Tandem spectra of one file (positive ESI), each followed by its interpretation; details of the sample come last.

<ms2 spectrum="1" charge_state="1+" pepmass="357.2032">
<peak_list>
<p mz="357.203" intensity="100" ion="C20H30NaO4+ precursor"/>
<p mz="137.059" intensity="11" ion="C8H9O2+"/>
<p mz="74.097" intensity="10"/>
<p mz="95.086" intensity="7" ion="C7H11+"/>
<p mz="107.086" intensity="6" ion="C8H11+"/>
<p mz="109.102" intensity="6" ion="C8H13+"/>
<p mz="81.070" intensity="5" ion="C6H9+"/>
<p mz="255.209" intensity="5"/>
<p mz="121.101" intensity="5"/>
<p mz="93.070" intensity="5" ion="C7H9+"/>
<p mz="109.065" intensity="5" ion="C7H9O+"/>
<p mz="133.101" intensity="5"/>
<p mz="97.065" intensity="4" ion="C6H9O+"/>
<p mz="151.039" intensity="4" ion="C8H7O3+"/>
</peak_list>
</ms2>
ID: C20H30NaO4+; most likely C20H30O4 as [M+Na]+. No structure assigned. Estimated probability 0.97. RT = 521 s

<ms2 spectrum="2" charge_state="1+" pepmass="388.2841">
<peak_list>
<p mz="74.097" intensity="100" ion="C4H12N+"/>
<p mz="95.086" intensity="19" ion="C7H11+"/>
<p mz="81.070" intensity="17" ion="C6H9+"/>
<p mz="109.102" intensity="15" ion="C8H13+"/>
<p mz="107.086" intensity="15" ion="C8H11+"/>
<p mz="57.071" intensity="15" ion="C4H9+"/>
<p mz="133.101" intensity="13"/>
<p mz="121.102" intensity="13"/>
<p mz="69.071" intensity="12" ion="C5H9+"/>
<p mz="93.070" intensity="11" ion="C7H9+"/>
<p mz="123.117" intensity="10" ion="C9H15+"/>
<p mz="119.086" intensity="9" ion="C9H11+"/>
<p mz="147.117" intensity="9"/>
<p mz="159.117" intensity="9"/>
</peak_list>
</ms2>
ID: Ion formula C24H38NO3+; adduct and structure open. Estimated probability 1.00. RT = 543 s

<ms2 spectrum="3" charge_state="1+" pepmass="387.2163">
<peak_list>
<p mz="187.112" intensity="100" ion="C13H15O+"/>
<p mz="188.115" intensity="16"/>
<p mz="74.097" intensity="16"/>
<p mz="271.205" intensity="12" ion="C19H27O+"/>
<p mz="109.101" intensity="6" ion="C8H13+"/>
<p mz="159.080" intensity="5" ion="C11H11O+"/>
<p mz="173.096" intensity="5" ion="C12H13O+"/>
<p mz="299.201" intensity="4"/>
<p mz="283.206" intensity="4"/>
<p mz="201.127" intensity="4"/>
<p mz="241.195" intensity="3"/>
<p mz="199.112" intensity="3"/>
<p mz="145.065" intensity="3"/>
<p mz="213.127" intensity="3"/>
</peak_list>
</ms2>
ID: C23H31O5+; most likely C23H30O5 as [M+H]+. No structure assigned. Class: Prenol lipids. Estimated probability 0.95. RT = 536 s

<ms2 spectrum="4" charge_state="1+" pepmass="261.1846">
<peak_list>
<p mz="123.044" intensity="100" ion="C7H7O2+"/>
<p mz="123.117" intensity="80" ion="C9H15+"/>
<p mz="261.184" intensity="46" ion="C17H25O2+ precursor"/>
<p mz="81.070" intensity="17" ion="C6H9+"/>
<p mz="95.086" intensity="14" ion="C7H11+"/>
<p mz="107.086" intensity="11" ion="C8H11+"/>
<p mz="109.101" intensity="9" ion="C8H13+"/>
<p mz="124.120" intensity="8"/>
<p mz="121.101" intensity="8"/>
<p mz="215.143" intensity="8" ion="C15H19O+ (C2H6O lost)"/>
<p mz="93.070" intensity="8" ion="C7H9+"/>
<p mz="124.048" intensity="8"/>
<p mz="69.070" intensity="8" ion="C5H9+"/>
<p mz="67.055" intensity="7" ion="C5H7+"/>
</peak_list>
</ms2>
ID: Ion formula C17H25O2+; adduct and structure open. Estimated probability 1.00. RT = 518 s

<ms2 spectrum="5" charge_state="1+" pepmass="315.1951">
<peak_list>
<p mz="187.112" intensity="100" ion="C13H15O+"/>
<p mz="315.195" intensity="48" ion="C20H27O3+ precursor"/>
<p mz="269.189" intensity="34" ion="C19H25O+ (CH2O2 lost)"/>
<p mz="149.096" intensity="27"/>
<p mz="147.080" intensity="23" ion="C10H11O+"/>
<p mz="227.143" intensity="17" ion="C16H19O+ (C4H8O2 lost)"/>
<p mz="271.205" intensity="16"/>
<p mz="188.115" intensity="15"/>
<p mz="287.200" intensity="15"/>
<p mz="213.127" intensity="14" ion="C15H17O+"/>
<p mz="171.080" intensity="12" ion="C12H11O+"/>
<p mz="199.112" intensity="12" ion="C14H15O+"/>
<p mz="95.086" intensity="9"/>
<p mz="109.101" intensity="9" ion="C8H13+"/>
</peak_list>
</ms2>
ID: C20H26O3, [M+H]+: 1,4a-dimethyl-9-oxo-7-propan-2-yl-3,4,10,10a-tetrahydro-2H-phenanthrene-1-carboxylic acid or an isomer (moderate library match). CC(C)c1ccc2c(c1)C(=O)CC1C(C)(C(=O)O)CCCC21C. (Lipids and lipid-like molecules > Prenol lipids). RT = 542 s

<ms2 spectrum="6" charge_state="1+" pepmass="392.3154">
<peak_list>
<p mz="74.097" intensity="100"/>
<p mz="69.070" intensity="13" ion="C5H9+"/>
<p mz="95.086" intensity="11" ion="C7H11+"/>
<p mz="57.071" intensity="10" ion="C4H9+"/>
<p mz="81.070" intensity="10" ion="C6H9+"/>
<p mz="109.101" intensity="7" ion="C8H13+"/>
<p mz="67.055" intensity="5" ion="C5H7+"/>
<p mz="107.086" intensity="5" ion="C8H11+"/>
<p mz="83.086" intensity="5" ion="C6H11+"/>
<p mz="121.101" intensity="4"/>
<p mz="133.101" intensity="4"/>
<p mz="55.055" intensity="4" ion="C4H7+"/>
<p mz="75.100" intensity="4"/>
<p mz="93.070" intensity="4"/>
</peak_list>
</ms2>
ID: Ion formula C24H42NO3+; adduct and structure open. Estimated probability 0.98. RT = 521 s

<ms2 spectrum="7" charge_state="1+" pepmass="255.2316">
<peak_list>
<p mz="69.070" intensity="100" ion="C5H9+"/>
<p mz="57.071" intensity="85" ion="C4H9+"/>
<p mz="83.086" intensity="81" ion="C6H11+"/>
<p mz="71.086" intensity="56" ion="C5H11+"/>
<p mz="81.070" intensity="55" ion="C6H9+"/>
<p mz="97.101" intensity="55" ion="C7H13+"/>
<p mz="95.086" intensity="48" ion="C7H11+"/>
<p mz="55.055" intensity="43" ion="C4H7+"/>
<p mz="135.117" intensity="40"/>
<p mz="107.086" intensity="37" ion="C8H11+"/>
<p mz="121.101" intensity="36"/>
<p mz="93.070" intensity="34" ion="C7H9+"/>
<p mz="149.132" intensity="32"/>
<p mz="109.101" intensity="31" ion="C8H13+"/>
</peak_list>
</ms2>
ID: Ion formula C16H31O2+; adduct and structure open. Class: Fatty Acyls. Estimated probability 1.00. RT = 538 s

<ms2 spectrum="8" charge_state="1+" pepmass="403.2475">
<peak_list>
<p mz="147.080" intensity="100" ion="C10H11O+"/>
<p mz="123.117" intensity="41" ion="C9H15+"/>
<p mz="81.070" intensity="27" ion="C6H9+"/>
<p mz="74.097" intensity="26"/>
<p mz="147.117" intensity="19"/>
<p mz="285.221" intensity="17" ion="C20H29O+"/>
<p mz="95.086" intensity="16" ion="C7H11+"/>
<p mz="133.101" intensity="14"/>
<p mz="171.080" intensity="12" ion="C12H11O+"/>
<p mz="107.086" intensity="11" ion="C8H11+"/>
<p mz="121.101" intensity="11"/>
<p mz="148.083" intensity="11"/>
<p mz="109.101" intensity="11" ion="C8H13+"/>
<p mz="189.127" intensity="11" ion="C13H17O+"/>
</peak_list>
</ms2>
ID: C24H35O5+; most likely C24H34O5 as [M+H]+. No structure assigned. Class: Prenol lipids. Estimated probability 0.93. RT = 552 s

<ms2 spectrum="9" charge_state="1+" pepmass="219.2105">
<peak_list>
<p mz="135.117" intensity="100"/>
<p mz="219.210" intensity="99" ion="C16H27+ precursor"/>
<p mz="121.101" intensity="97"/>
<p mz="95.086" intensity="94" ion="C7H11+"/>
<p mz="107.086" intensity="91" ion="C8H11+"/>
<p mz="81.070" intensity="85" ion="C6H9+"/>
<p mz="93.070" intensity="84" ion="C7H9+"/>
<p mz="189.091" intensity="72"/>
<p mz="149.132" intensity="65" ion="C11H17+ (C5H10 lost)"/>
<p mz="109.101" intensity="53" ion="C8H13+"/>
<p mz="67.055" intensity="45" ion="C5H7+"/>
<p mz="69.071" intensity="41" ion="C5H9+"/>
<p mz="174.067" intensity="38"/>
<p mz="131.086" intensity="38"/>
</peak_list>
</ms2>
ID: Ion formula C16H27+; adduct and structure open. Estimated probability 1.00. RT = 538 s

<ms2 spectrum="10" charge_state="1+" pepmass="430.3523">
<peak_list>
<p mz="104.071" intensity="100" ion="C4H10NO2+"/>
<p mz="95.086" intensity="34" ion="C7H11+"/>
<p mz="81.070" intensity="32" ion="C6H9+"/>
<p mz="109.101" intensity="18" ion="C8H13+"/>
<p mz="67.055" intensity="17" ion="C5H7+"/>
<p mz="69.070" intensity="16" ion="C5H9+"/>
<p mz="83.086" intensity="13" ion="C6H11+"/>
<p mz="102.055" intensity="12" ion="C4H8NO2+"/>
<p mz="97.101" intensity="11" ion="C7H13+"/>
<p mz="137.132" intensity="10" ion="C10H17+"/>
<p mz="123.117" intensity="10" ion="C9H15+"/>
<p mz="74.097" intensity="9" ion="C4H12N+"/>
<p mz="55.055" intensity="7" ion="C4H7+"/>
<p mz="57.071" intensity="7" ion="C4H9+"/>
</peak_list>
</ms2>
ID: C24H48NO5+; most likely C24H47NO5 as [M+H]+. No structure assigned. Estimated probability 0.95. RT = 544 s

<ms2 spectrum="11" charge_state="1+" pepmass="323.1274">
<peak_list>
<p mz="291.101" intensity="100" ion="C19H15O3+ (CH4O lost)"/>
<p mz="161.060" intensity="79" ion="C10H9O2+"/>
<p mz="323.127" intensity="46" ion="C20H19O4+ precursor"/>
<p mz="231.080" intensity="42" ion="C17H11O+ (C3H8O3 lost)"/>
<p mz="259.075" intensity="41" ion="C18H11O2+ (C2H8O2 lost)"/>
<p mz="260.082" intensity="35"/>
<p mz="263.106" intensity="30" ion="C18H15O2+ (C2H4O2 lost)"/>
<p mz="292.106" intensity="29"/>
<p mz="137.060" intensity="26" ion="C8H9O2+"/>
<p mz="276.078" intensity="22" ion="C18H12O3+•"/>
<p mz="248.083" intensity="16" ion="C17H12O2+•"/>
<p mz="203.085" intensity="16" ion="C16H11+"/>
<p mz="199.075" intensity="13" ion="C13H11O2+"/>
<p mz="232.085" intensity="12"/>
</peak_list>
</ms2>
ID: Ion formula C20H19O4+; adduct and structure open. Estimated probability 1.00. RT = 530 s

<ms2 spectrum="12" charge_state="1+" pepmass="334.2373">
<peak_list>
<p mz="120.081" intensity="100" ion="C8H10N+"/>
<p mz="166.086" intensity="45" ion="C9H12NO2+"/>
<p mz="95.086" intensity="10" ion="C7H11+"/>
<p mz="121.084" intensity="9"/>
<p mz="57.071" intensity="6" ion="C4H9+"/>
<p mz="191.179" intensity="6" ion="C14H23+"/>
<p mz="109.101" intensity="6" ion="C8H13+"/>
<p mz="81.070" intensity="6" ion="C6H9+"/>
<p mz="167.090" intensity="6"/>
<p mz="107.086" intensity="5" ion="C8H11+"/>
<p mz="121.101" intensity="5"/>
<p mz="71.086" intensity="4" ion="C5H11+"/>
<p mz="85.102" intensity="4" ion="C6H13+"/>
<p mz="147.117" intensity="4"/>
</peak_list>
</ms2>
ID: C20H32NO3+; most likely C20H31NO3 as [M+H]+. No structure assigned. Class: Carboxylic acids and derivatives. Estimated probability 0.95. RT = 555 s

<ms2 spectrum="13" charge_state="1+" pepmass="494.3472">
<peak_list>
<p mz="74.097" intensity="100"/>
<p mz="109.101" intensity="11" ion="C8H13+"/>
<p mz="95.086" intensity="11" ion="C7H11+"/>
<p mz="133.101" intensity="10"/>
<p mz="57.071" intensity="10" ion="C4H9+"/>
<p mz="121.101" intensity="9"/>
<p mz="107.086" intensity="9" ion="C8H11+"/>
<p mz="81.070" intensity="8" ion="C6H9+"/>
<p mz="216.787" intensity="8"/>
<p mz="93.070" intensity="7" ion="C7H9+"/>
<p mz="119.086" intensity="7" ion="C9H11+"/>
<p mz="149.096" intensity="6"/>
<p mz="135.117" intensity="6"/>
<p mz="159.116" intensity="6"/>
</peak_list>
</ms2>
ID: Ion formula C28H48NO6+; adduct and structure open. Estimated probability 0.98. RT = 518 s

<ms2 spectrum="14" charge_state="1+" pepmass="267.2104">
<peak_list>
<p mz="95.086" intensity="100" ion="C7H11+"/>
<p mz="267.210" intensity="50" ion="C20H27+ precursor"/>
<p mz="171.117" intensity="43"/>
<p mz="197.132" intensity="40" ion="C15H17+ (C5H10 lost)"/>
<p mz="159.117" intensity="34"/>
<p mz="173.132" intensity="30"/>
<p mz="225.163" intensity="30" ion="C17H21+ (C3H6 lost)"/>
<p mz="155.085" intensity="29" ion="C12H11+"/>
<p mz="169.101" intensity="28" ion="C13H13+ (C7H14 lost)"/>
<p mz="183.117" intensity="28" ion="C14H15+ (C6H12 lost)"/>
<p mz="81.070" intensity="26" ion="C6H9+"/>
<p mz="211.148" intensity="25" ion="C16H19+ (C4H8 lost)"/>
<p mz="109.101" intensity="23" ion="C8H13+"/>
<p mz="185.132" intensity="20" ion="C14H17+ (C6H10 lost)"/>
</peak_list>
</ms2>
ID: Ion formula C20H27+; adduct and structure open. Estimated probability 1.00. RT = 544 s

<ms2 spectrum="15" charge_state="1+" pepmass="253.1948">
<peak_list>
<p mz="253.194" intensity="100" ion="C19H25+ precursor"/>
<p mz="197.132" intensity="48" ion="C15H17+ (C4H8 lost)"/>
<p mz="211.148" intensity="42" ion="C16H19+ (C3H6 lost)"/>
<p mz="155.085" intensity="42" ion="C12H11+ (C7H14 lost)"/>
<p mz="131.086" intensity="40"/>
<p mz="173.132" intensity="36"/>
<p mz="159.117" intensity="32"/>
<p mz="95.086" intensity="29" ion="C7H11+"/>
<p mz="147.117" intensity="29"/>
<p mz="171.117" intensity="27"/>
<p mz="169.101" intensity="26" ion="C13H13+ (C6H12 lost)"/>
<p mz="109.101" intensity="25" ion="C8H13+"/>
<p mz="133.101" intensity="25"/>
<p mz="183.117" intensity="23" ion="C14H15+ (C5H10 lost)"/>
</peak_list>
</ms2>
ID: Ion formula C19H25+; adduct and structure open. Estimated probability 1.00. RT = 522 s

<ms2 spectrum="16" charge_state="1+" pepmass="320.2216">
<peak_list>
<p mz="120.081" intensity="100" ion="C8H10N+"/>
<p mz="166.086" intensity="46" ion="C9H12NO2+"/>
<p mz="291.101" intensity="12"/>
<p mz="95.086" intensity="10" ion="C7H11+"/>
<p mz="121.084" intensity="9"/>
<p mz="81.070" intensity="8" ion="C6H9+"/>
<p mz="71.086" intensity="7" ion="C5H11+"/>
<p mz="57.071" intensity="6" ion="C4H9+"/>
<p mz="167.090" intensity="5"/>
<p mz="109.101" intensity="5"/>
<p mz="192.183" intensity="5"/>
<p mz="69.070" intensity="5" ion="C5H9+"/>
<p mz="121.101" intensity="4"/>
<p mz="191.179" intensity="4"/>
</peak_list>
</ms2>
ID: Tentative: Phe-C10:0 (C19H29NO3, [M+H]+), CCCCCCCCCC(=O)NC(Cc1ccccc1)C(=O)O, or a close isomer. RT = 534 s

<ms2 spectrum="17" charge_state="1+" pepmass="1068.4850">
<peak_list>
<p mz="155.070" intensity="100" ion="C8H11O3+"/>
<p mz="87.044" intensity="13" ion="C4H7O2+"/>
<p mz="241.107" intensity="12" ion="C12H17O5+"/>
<p mz="173.081" intensity="9" ion="C8H13O4+"/>
<p mz="156.073" intensity="9"/>
<p mz="259.117" intensity="5" ion="C12H19O6+"/>
<p mz="345.153" intensity="3"/>
<p mz="327.143" intensity="2"/>
<p mz="242.110" intensity="2"/>
<p mz="191.091" intensity="1"/>
<p mz="105.055" intensity="1"/>
<p mz="277.126" intensity="1"/>
</peak_list>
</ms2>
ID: C48H78NO25+; most likely C48H74O25 as [M+NH4]+. No structure assigned. Class: Carboxylic acids and derivatives. Estimated probability 0.90. RT = 546 s.
Candidates for C48H74O25 [M+NH4]+, with the chance of each: CC(O)CC(=O)OC(C)CC(=O)OC(C)CC(=O)OC(C)CC(=O)OC(C)CC(=O)OC(C)CC(=O)OC(C)CC(=O)OC(C)CC(=O)OC(C)CC(=O)OC(C)CC(=O)OC(C)CC(=O)OC(C)CC(=O)O (in silico), p=0.21; other, p=0.79

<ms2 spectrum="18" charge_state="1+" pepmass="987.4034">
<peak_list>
<p mz="281.099" intensity="100" ion="C12H18NaO6+"/>
<p mz="367.136" intensity="61" ion="C16H24NaO8+"/>
<p mz="195.063" intensity="59" ion="C8H12NaO4+"/>
<p mz="987.404" intensity="45" ion="C44H68NaO23+ precursor"/>
<p mz="453.173" intensity="36" ion="C20H30NaO10+"/>
<p mz="539.210" intensity="23"/>
<p mz="625.247" intensity="16" ion="C28H42NaO14+"/>
<p mz="282.103" intensity="14"/>
<p mz="299.110" intensity="12" ion="C12H20NaO7+"/>
<p mz="471.183" intensity="11" ion="C20H32NaO11+"/>
<p mz="368.140" intensity="11"/>
<p mz="711.283" intensity="10" ion="C32H48NaO16+"/>
<p mz="385.147" intensity="10" ion="C16H26NaO9+"/>
<p mz="213.073" intensity="10" ion="C8H14NaO5+"/>
</peak_list>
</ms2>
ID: C44H68NaO23+; most likely C44H68O23 as [M+Na]+. No structure assigned. Class: Carboxylic acids and derivatives. Estimated probability 0.94. RT = 535 s.
Candidates for C44H68O23 [M+Na]+, with the chance of each: CC(O)CC(=O)OC(C)CC(=O)OC(C)CC(=O)OC(C)CC(=O)OC(C)CC(=O)OC(C)CC(=O)OC(C)CC(=O)OC(C)CC(=O)OC(C)CC(=O)OC(C)CC(=O)OC(C)CC(=O)O (in silico), p=0.22; other, p=0.78

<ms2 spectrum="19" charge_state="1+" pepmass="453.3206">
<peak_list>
<p mz="83.086" intensity="100" ion="C6H11+"/>
<p mz="95.086" intensity="65" ion="C7H11+"/>
<p mz="81.070" intensity="58" ion="C6H9+"/>
<p mz="175.096" intensity="46" ion="C8H15O4+"/>
<p mz="111.081" intensity="44" ion="C7H11O+"/>
<p mz="67.055" intensity="40" ion="C5H7+"/>
<p mz="109.101" intensity="39" ion="C8H13+"/>
<p mz="69.070" intensity="34" ion="C5H9+"/>
<p mz="121.101" intensity="32"/>
<p mz="93.070" intensity="30" ion="C7H9+"/>
<p mz="55.055" intensity="30" ion="C4H7+"/>
<p mz="107.086" intensity="29" ion="C8H11+"/>
<p mz="133.101" intensity="24"/>
<p mz="135.117" intensity="23"/>
</peak_list>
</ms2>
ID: Ion formula C26H45O6+; adduct and structure open. Estimated probability 0.99. RT = 553 s

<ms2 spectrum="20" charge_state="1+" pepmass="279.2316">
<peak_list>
<p mz="81.070" intensity="100" ion="C6H9+"/>
<p mz="95.086" intensity="92" ion="C7H11+"/>
<p mz="67.055" intensity="77" ion="C5H7+"/>
<p mz="109.101" intensity="38" ion="C8H13+"/>
<p mz="69.070" intensity="29" ion="C5H9+"/>
<p mz="107.086" intensity="25" ion="C8H11+"/>
<p mz="93.070" intensity="24" ion="C7H9+"/>
<p mz="121.101" intensity="24"/>
<p mz="123.117" intensity="18" ion="C9H15+"/>
<p mz="83.086" intensity="16" ion="C6H11+"/>
<p mz="135.117" intensity="16"/>
<p mz="97.065" intensity="16" ion="C6H9O+"/>
<p mz="216.866" intensity="16"/>
<p mz="107.050" intensity="16" ion="C7H7O+"/>
</peak_list>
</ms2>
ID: Ion formula C18H31O2+; adduct and structure open. Class: Fatty Acyls. Possibly formed in the source. Estimated probability 1.00. RT = 539 s

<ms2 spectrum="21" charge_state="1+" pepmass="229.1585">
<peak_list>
<p mz="229.159" intensity="100" ion="C16H21O+ precursor"/>
<p mz="171.117" intensity="24"/>
<p mz="185.132" intensity="22" ion="C14H17+ (C2H4O lost)"/>
<p mz="147.080" intensity="22" ion="C10H11O+ (C6H10 lost)"/>
<p mz="173.096" intensity="13" ion="C12H13O+ (C4H8 lost)"/>
<p mz="95.086" intensity="13" ion="C7H11+"/>
<p mz="145.101" intensity="13"/>
<p mz="159.117" intensity="12"/>
<p mz="159.080" intensity="12" ion="C11H11O+ (C5H10 lost)"/>
<p mz="97.065" intensity="12" ion="C6H9O+"/>
<p mz="131.086" intensity="11"/>
<p mz="173.133" intensity="11"/>
<p mz="143.085" intensity="11" ion="C11H11+ (C5H10O lost)"/>
<p mz="133.101" intensity="10"/>
</peak_list>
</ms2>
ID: Ion formula C16H21O+; adduct and structure open. Estimated probability 1.00. RT = 521 s

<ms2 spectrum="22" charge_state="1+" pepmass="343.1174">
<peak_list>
<p mz="343.118" intensity="100" ion="C19H19O6+ precursor"/>
<p mz="328.094" intensity="49" ion="C18H16O6+•"/>
<p mz="313.070" intensity="43" ion="C17H13O6+ (C2H6 lost)"/>
<p mz="310.083" intensity="17"/>
<p mz="329.098" intensity="11"/>
<p mz="81.070" intensity="9" ion="C6H9+"/>
<p mz="95.086" intensity="9" ion="C7H11+"/>
<p mz="107.086" intensity="8" ion="C8H11+"/>
<p mz="327.086" intensity="8" ion="C18H15O6+ (CH4 lost)"/>
<p mz="109.102" intensity="8" ion="C8H13+"/>
<p mz="203.107" intensity="8" ion="C13H15O2+"/>
<p mz="133.101" intensity="7"/>
<p mz="121.101" intensity="7"/>
<p mz="93.070" intensity="7" ion="C7H9+"/>
</peak_list>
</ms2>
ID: C19H19O6+; most likely C19H18O6 as [M+H]+. No structure assigned. Estimated probability 0.97. RT = 524 s

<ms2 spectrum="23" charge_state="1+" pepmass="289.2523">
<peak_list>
<p mz="191.179" intensity="100" ion="C14H23+ (C6H10O lost)"/>
<p mz="95.086" intensity="19" ion="C7H11+"/>
<p mz="192.183" intensity="17"/>
<p mz="135.117" intensity="15"/>
<p mz="161.060" intensity="15"/>
<p mz="109.101" intensity="15" ion="C8H13+"/>
<p mz="121.101" intensity="14"/>
<p mz="107.086" intensity="10" ion="C8H11+"/>
<p mz="81.070" intensity="10" ion="C6H9+"/>
<p mz="149.133" intensity="9" ion="C11H17+"/>
<p mz="69.070" intensity="7" ion="C5H9+"/>
<p mz="93.070" intensity="6" ion="C7H9+"/>
<p mz="227.143" intensity="5"/>
<p mz="245.154" intensity="5"/>
</peak_list>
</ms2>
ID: Ion formula C20H33O+; adduct and structure open. Estimated probability 1.00. RT = 523 s

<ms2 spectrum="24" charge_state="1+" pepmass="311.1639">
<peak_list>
<p mz="265.158" intensity="100" ion="C19H21O+ (CH2O2 lost)"/>
<p mz="283.169" intensity="77" ion="C19H23O2+ (CO lost)"/>
<p mz="223.111" intensity="71" ion="C16H15O+ (C4H8O2 lost)"/>
<p mz="185.096" intensity="59" ion="C13H13O+"/>
<p mz="267.174" intensity="33" ion="C19H23O+ (CO2 lost)"/>
<p mz="159.080" intensity="24" ion="C11H11O+"/>
<p mz="222.104" intensity="23" ion="C16H14O+•"/>
<p mz="266.162" intensity="22"/>
<p mz="225.127" intensity="20" ion="C16H17O+ (C4H6O2 lost)"/>
<p mz="284.172" intensity="18"/>
<p mz="195.117" intensity="17" ion="C15H15+"/>
<p mz="224.116" intensity="17"/>
<p mz="211.112" intensity="15" ion="C15H15O+"/>
<p mz="311.164" intensity="12" ion="C20H23O3+ precursor"/>
</peak_list>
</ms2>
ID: Ion formula C20H23O3+; adduct and structure open. Estimated probability 0.97. RT = 548 s

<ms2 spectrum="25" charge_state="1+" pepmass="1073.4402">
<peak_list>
<p mz="281.099" intensity="100" ion="C12H18NaO6+"/>
<p mz="367.136" intensity="61" ion="C16H24NaO8+"/>
<p mz="195.063" intensity="57" ion="C8H12NaO4+"/>
<p mz="1073.439" intensity="44" ion="C48H74NaO25+ precursor"/>
<p mz="453.173" intensity="35" ion="C20H30NaO10+"/>
<p mz="539.209" intensity="24"/>
<p mz="625.245" intensity="17" ion="C28H42NaO14+"/>
<p mz="282.103" intensity="14"/>
<p mz="711.283" intensity="12" ion="C32H48NaO16+"/>
<p mz="368.139" intensity="11"/>
<p mz="299.110" intensity="10" ion="C12H20NaO7+"/>
<p mz="385.146" intensity="9" ion="C16H26NaO9+"/>
<p mz="454.176" intensity="9"/>
<p mz="471.183" intensity="8" ion="C20H32NaO11+"/>
</peak_list>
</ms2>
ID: C48H74NaO25+; most likely C48H74O25 as [M+Na]+. No structure assigned. Class: Carboxylic acids and derivatives. Estimated probability 0.92. RT = 546 s.
Candidates for C48H74O25 [M+Na]+, with the chance of each: CC(O)CC(=O)OC(C)CC(=O)OC(C)CC(=O)OC(C)CC(=O)OC(C)CC(=O)OC(C)CC(=O)OC(C)CC(=O)OC(C)CC(=O)OC(C)CC(=O)OC(C)CC(=O)OC(C)CC(=O)OC(C)CC(=O)O (in silico), p=0.22; other, p=0.78

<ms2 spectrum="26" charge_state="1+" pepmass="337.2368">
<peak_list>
<p mz="191.179" intensity="100" ion="C14H23+"/>
<p mz="60.045" intensity="57"/>
<p mz="95.086" intensity="35" ion="C7H11+"/>
<p mz="81.070" intensity="25" ion="C6H9+"/>
<p mz="109.101" intensity="25" ion="C8H13+"/>
<p mz="69.070" intensity="24" ion="C5H9+"/>
<p mz="307.096" intensity="24"/>
<p mz="83.086" intensity="21" ion="C6H11+"/>
<p mz="137.060" intensity="20" ion="C8H9O2+"/>
<p mz="107.086" intensity="19" ion="C8H11+"/>
<p mz="135.117" intensity="19"/>
<p mz="121.101" intensity="19"/>
<p mz="119.086" intensity="16" ion="C9H11+"/>
<p mz="97.102" intensity="15" ion="C7H13+"/>
</peak_list>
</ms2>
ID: C20H33O4+; most likely C20H32O4 as [M+H]+. No structure assigned. Estimated probability 0.93. RT = 546 s

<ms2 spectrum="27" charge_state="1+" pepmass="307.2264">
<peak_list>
<p mz="307.226" intensity="100" ion="C19H31O3+ precursor"/>
<p mz="83.086" intensity="86" ion="C6H11+"/>
<p mz="69.070" intensity="28" ion="C5H9+"/>
<p mz="55.055" intensity="20" ion="C4H7+"/>
<p mz="95.086" intensity="17" ion="C7H11+"/>
<p mz="107.086" intensity="16" ion="C8H11+"/>
<p mz="121.101" intensity="13"/>
<p mz="81.070" intensity="13" ion="C6H9+"/>
<p mz="93.070" intensity="12" ion="C7H9+"/>
<p mz="109.101" intensity="11" ion="C8H13+"/>
<p mz="289.216" intensity="11" ion="C19H29O2+ (H2O lost)"/>
<p mz="111.117" intensity="11" ion="C8H15+"/>
<p mz="173.132" intensity="11"/>
<p mz="105.070" intensity="10" ion="C8H9+"/>
</peak_list>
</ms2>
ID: Ion formula C19H31O3+; adduct and structure open. Estimated probability 1.00. RT = 549 s

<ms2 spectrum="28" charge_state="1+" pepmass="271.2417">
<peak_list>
<p mz="271.241" intensity="100" ion="C20H31+ precursor"/>
<p mz="95.086" intensity="90" ion="C7H11+"/>
<p mz="109.101" intensity="86" ion="C8H13+"/>
<p mz="81.070" intensity="70" ion="C6H9+"/>
<p mz="107.086" intensity="61" ion="C8H11+"/>
<p mz="147.117" intensity="57"/>
<p mz="227.143" intensity="56"/>
<p mz="133.101" intensity="55"/>
<p mz="119.086" intensity="54" ion="C9H11+"/>
<p mz="161.132" intensity="51" ion="C12H17+"/>
<p mz="121.101" intensity="51"/>
<p mz="159.117" intensity="49"/>
<p mz="105.070" intensity="46" ion="C8H9+"/>
<p mz="93.070" intensity="43" ion="C7H9+"/>
</peak_list>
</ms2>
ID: Ion formula C20H31+; adduct and structure open. Estimated probability 1.00. RT = 532 s

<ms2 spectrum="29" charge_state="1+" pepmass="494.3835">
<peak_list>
<p mz="74.097" intensity="100"/>
<p mz="57.071" intensity="11" ion="C4H9+"/>
<p mz="75.100" intensity="4"/>
<p mz="361.125" intensity="4"/>
<p mz="95.086" intensity="3"/>
<p mz="107.086" intensity="3"/>
<p mz="81.070" intensity="3"/>
<p mz="133.101" intensity="3"/>
<p mz="109.101" intensity="3"/>
<p mz="121.101" intensity="3"/>
<p mz="137.059" intensity="2"/>
<p mz="93.070" intensity="2"/>
<p mz="187.111" intensity="2"/>
<p mz="119.086" intensity="2"/>
</peak_list>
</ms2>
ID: Ion formula C29H52NO5+; adduct and structure open. Estimated probability 0.97. RT = 522 s

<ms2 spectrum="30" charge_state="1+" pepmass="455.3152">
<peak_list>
<p mz="147.080" intensity="100" ion="C10H11O+"/>
<p mz="74.097" intensity="96"/>
<p mz="95.086" intensity="80" ion="C7H11+"/>
<p mz="107.086" intensity="69" ion="C8H11+"/>
<p mz="121.101" intensity="66"/>
<p mz="81.070" intensity="62" ion="C6H9+"/>
<p mz="109.101" intensity="62" ion="C8H13+"/>
<p mz="135.117" intensity="57"/>
<p mz="133.101" intensity="53"/>
<p mz="119.086" intensity="42" ion="C9H11+"/>
<p mz="147.117" intensity="42"/>
<p mz="93.070" intensity="42" ion="C7H9+"/>
<p mz="69.070" intensity="41" ion="C5H9+"/>
<p mz="161.132" intensity="38" ion="C12H17+"/>
</peak_list>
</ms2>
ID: Ion formula C29H43O4+; adduct and structure open. Estimated probability 0.96. RT = 540 s

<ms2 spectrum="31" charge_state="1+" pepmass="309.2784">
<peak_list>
<p mz="95.086" intensity="100" ion="C7H11+"/>
<p mz="81.070" intensity="77" ion="C6H9+"/>
<p mz="109.101" intensity="70" ion="C8H13+"/>
<p mz="69.070" intensity="55" ion="C5H9+"/>
<p mz="149.132" intensity="46" ion="C11H17+"/>
<p mz="135.117" intensity="41"/>
<p mz="83.086" intensity="39" ion="C6H11+"/>
<p mz="121.101" intensity="36"/>
<p mz="163.148" intensity="36" ion="C12H19+"/>
<p mz="123.117" intensity="33" ion="C9H15+"/>
<p mz="107.086" intensity="32" ion="C8H11+"/>
<p mz="99.081" intensity="27" ion="C6H11O+"/>
<p mz="93.070" intensity="27" ion="C7H9+"/>
<p mz="291.268" intensity="24" ion="C20H35O+ (H2O lost)"/>
</peak_list>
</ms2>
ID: Ion formula C20H37O2+; adduct and structure open. Class: Fatty Acyls. Estimated probability 1.00. RT = 519 s

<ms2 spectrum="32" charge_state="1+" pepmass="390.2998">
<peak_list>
<p mz="74.097" intensity="100"/>
<p mz="317.211" intensity="27" ion="C20H29O3+ (C4H11N lost)"/>
<p mz="57.071" intensity="10" ion="C4H9+"/>
<p mz="318.214" intensity="7"/>
<p mz="219.174" intensity="6" ion="C15H23O+"/>
<p mz="95.086" intensity="5" ion="C7H11+"/>
<p mz="75.100" intensity="5"/>
<p mz="107.086" intensity="5" ion="C8H11+"/>
<p mz="81.070" intensity="5" ion="C6H9+"/>
<p mz="109.101" intensity="4" ion="C8H13+"/>
<p mz="93.070" intensity="4"/>
<p mz="121.101" intensity="4"/>
<p mz="271.205" intensity="4"/>
<p mz="119.086" intensity="3"/>
</peak_list>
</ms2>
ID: Ion formula C24H40NO3+; adduct and structure open. Estimated probability 0.99. RT = 529 s

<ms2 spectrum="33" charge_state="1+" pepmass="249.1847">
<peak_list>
<p mz="249.185" intensity="100" ion="C16H25O2+ precursor"/>
<p mz="147.117" intensity="13"/>
<p mz="203.179" intensity="12" ion="C15H23+ (CH2O2 lost)"/>
<p mz="133.101" intensity="10"/>
<p mz="189.164" intensity="9" ion="C14H21+ (C2H4O2 lost)"/>
<p mz="119.086" intensity="9" ion="C9H11+"/>
<p mz="69.070" intensity="9" ion="C5H9+"/>
<p mz="95.086" intensity="8" ion="C7H11+"/>
<p mz="107.086" intensity="8" ion="C8H11+"/>
<p mz="153.091" intensity="8" ion="C9H13O2+ (C7H12 lost)"/>
<p mz="231.174" intensity="7" ion="C16H23O+ (H2O lost)"/>
<p mz="121.101" intensity="7"/>
<p mz="109.101" intensity="7" ion="C8H13+"/>
<p mz="209.132" intensity="6"/>
</peak_list>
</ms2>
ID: Ion formula C16H25O2+; adduct and structure open. Estimated probability 1.00. RT = 536 s

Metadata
Source given for the study: environmental samples
Mass spectrometer: Q Exactive HF
Study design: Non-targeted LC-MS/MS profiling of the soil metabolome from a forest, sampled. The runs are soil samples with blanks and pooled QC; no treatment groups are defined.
Preparation in this study: Soil extracts analysed by LC-MS/MS on a Q Exactive HF in positive mode.
This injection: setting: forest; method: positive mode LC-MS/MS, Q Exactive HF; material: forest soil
Dataset: Tuebingen Forest Soil Meta-Metabolome
MassIVE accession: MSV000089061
